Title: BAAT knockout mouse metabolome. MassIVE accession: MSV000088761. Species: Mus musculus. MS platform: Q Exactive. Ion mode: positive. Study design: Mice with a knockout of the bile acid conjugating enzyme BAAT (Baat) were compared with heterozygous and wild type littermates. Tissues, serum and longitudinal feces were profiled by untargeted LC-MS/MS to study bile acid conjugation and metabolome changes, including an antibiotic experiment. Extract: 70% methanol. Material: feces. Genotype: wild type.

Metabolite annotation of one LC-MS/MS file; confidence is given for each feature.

add_spectrum(title=1, retention_time_s=68, precursor=246.0971, z="1+", mz=[72.0807,83.0602,84.0443,96.0442,98.0599,126.0548,138.0548,168.0654,183.1126,228.1349], RelativeIntensity=[17,11,27,25,8,37,100,27,8,14], label=["C4H10N+","","C4H6NO+","C5H6NO+","C5H8NO+","C6H8NO2+","C7H8NO2+","C8H10NO3+","",""])
ID: Ion formula probably C10H16NO6+.

add_spectrum(title=2, retention_time_s=376, precursor=458.2528, z="1+", mz=[69.0334,83.0490,107.0854,119.0855,135.0804,147.0656,149.0959,281.1370,415.2097], RelativeIntensity=[6,2,17,100,21,2,3,2,3], label=["C4H5O+","","C8H11+","C9H11+","C9H11O+","","","",""])
ID: Best formula C25H33N5O2 as [M+Na]+; not identified further.

add_spectrum(title=3, retention_time_s=377, precursor=295.1172, z="1+", mz=[55.0544,67.0542,79.0541,81.0698,93.0696,95.0854,105.0699,107.0856,133.0647,277.2156], RelativeIntensity=[11,18,10,15,11,12,12,12,100,17], label=["C4H7+","C5H7+","C6H7+","C6H9+","C7H9+","C7H11+","C8H9+","C8H11+","C9H9O+",""])
ID: Composition C15H19O6+; not identified further.

add_spectrum(title=4, retention_time_s=398, precursor=295.2627, z="1+", mz=[55.0544,67.0542,69.0699,81.0698,83.0853,93.0698,95.0855,97.1011,109.1012,277.2154], RelativeIntensity=[81,67,87,100,64,47,60,51,47,54], label=["C4H7+","C5H7+","C5H9+","C6H9+","C6H11+","C7H9+","C7H11+","C7H13+","C8H13+",""])
ID: Composition C19H35O2+; not identified further. Likely class: Fatty Acyls.

add_spectrum(title=5, retention_time_s=527, precursor=455.3335, z="1+", mz=[81.0700,115.0364,132.1225,193.8394,455.3333], RelativeIntensity=[7,17,7,6,100], label=["C6H9+","C3H8NaO3+","","","precursor"])
ID: Composition C24H48NaO6+; not identified further.
Structure candidates for C24H48O6 [M+Na]+, most likely first: 3-(2,3-Dihydroxypropoxy)-2-hydroxypropyl stearate, CCCCCCCCCCCCCCCCCC(=O)OCC(O)COCC(O)CO 11%; Octadecyl D-glucoside, CCCCCCCCCCCCCCCCCCOC1OC(CO)C(O)C(O)C1O 5%; none of these 84%
